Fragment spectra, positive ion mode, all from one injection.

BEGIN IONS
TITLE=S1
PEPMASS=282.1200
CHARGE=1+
150.0779 999 C6H8N5+
282.1186 158 C11H16N5O4+ (precursor)
136.0619 142 C5H6N5+
151.0837 65
120.0817 39
123.0700 34
84.0813 33
130.0948 33
116.0766 31
231.1449 31
END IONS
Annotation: Composition C11H16N5O4+; not identified further. Class: Purine nucleosides. Estimated probability 1.00. RT = 32 s

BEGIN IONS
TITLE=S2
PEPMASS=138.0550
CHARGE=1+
138.0538 999 C7H8NO2+ (precursor)
120.0435 500 C7H6NO+ (loss of H2O)
121.0261 163
110.0595 110 C6H8NO+ (loss of CO)
95.0474 67
92.0483 64 C6H6N+ (loss of CH2O2)
111.9697 62
135.0421 62
81.0360 58
86.0187 55
END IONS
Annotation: Composition C7H8NO2+; not identified further. Estimated probability 1.00. RT = 70 s

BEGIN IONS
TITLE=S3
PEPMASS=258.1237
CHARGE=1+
130.0654 999 C9H8N+
241.1570 190
195.1497 135
131.0692 120
82.0643 62 C5H8N+
121.0680 53
229.7874 48
120.0777 47
116.0704 46 C5H10NO2+
242.1668 44
END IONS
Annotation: C14H16N3O2+; most likely C14H15N3O2 as [M+H]+. No structure assigned. Estimated probability 0.95. RT = 135 s.
Ranked candidates for C14H15N3O2 [M+H]+: Indolemycin, CN=C1N=C(O)C(C(C)c2c[nH]c3ccccc23)O1, p=24%; something else, p=76%

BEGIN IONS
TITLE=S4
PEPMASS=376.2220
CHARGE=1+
116.0709 999 C5H10NO2+
233.1650 799 C14H21N2O+
120.0803 747 C8H10N+
86.0971 732 C5H12N+
234.1707 254
261.1576 250 C15H21N2O2+
244.1662 215
110.0717 209 C5H8N3+
84.0817 207 C5H10N+
167.0831 189
END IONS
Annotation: C20H30N3O4+; most likely C20H29N3O4 as [M+H]+. No structure assigned. Estimated probability 1.00. RT = 151 s.
Ranked candidates for C20H29N3O4 [M+H]+: Phe-Ile-Pro, CCC(C)C(NC(=O)C(N)Cc1ccccc1)C(=O)N1CCCC1C(=O)O, p=19%; Leu-Phe-Pro, CC(C)CC(N)C(=O)NC(Cc1ccccc1)C(=O)N1CCCC1C(=O)O, p=10%; Phe-Leu-Pro, CC(C)CC(NC(=O)C(N)Cc1ccccc1)C(=O)N1CCCC1C(=O)O, p=9%; Ile-Phe-Pro, CCC(C)C(N)C(=O)NC(Cc1ccccc1)C(=O)N1CCCC1C(=O)O, p=5%; something else, p=57%

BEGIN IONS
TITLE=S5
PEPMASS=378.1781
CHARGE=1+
204.1248 999 C10H14N5+
136.0622 630 C5H6N5+
378.1776 568 C17H24N5O5+ (precursor)
148.0627 315 C8H8N2O+•
205.1287 95
119.0353 52 C5H3N4+
137.0642 37
310.1141 31
149.0659 30
229.1529 30
END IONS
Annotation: C17H24N5O5+; most likely C17H23N5O5 as [M+H]+. No structure assigned. Estimated probability 0.99. RT = 164 s.
Ranked candidates for C17H23N5O5 [M+H]+: CC(=O)OCC1OC(n2cnc3c(NCC=C(C)C)ncnc32)C(O)C1O (in silico), p=18%; something else, p=82%

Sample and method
Species named by the depositors: Homo sapiens
Mass spectrometer: maXis
Study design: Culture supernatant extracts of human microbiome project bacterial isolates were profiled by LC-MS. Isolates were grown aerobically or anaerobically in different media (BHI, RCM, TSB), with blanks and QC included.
Extract: SPE, 100% methanol elution
Medium: reinforced clostridial medium
Setting: anaerobic
Material: culture supernatant
Strain: Prevotella denticola F0289, Oral Taxon 291
Method: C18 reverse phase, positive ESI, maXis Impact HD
Dataset: HMP cultures full set
Keywords: bacteria, cultures, gut
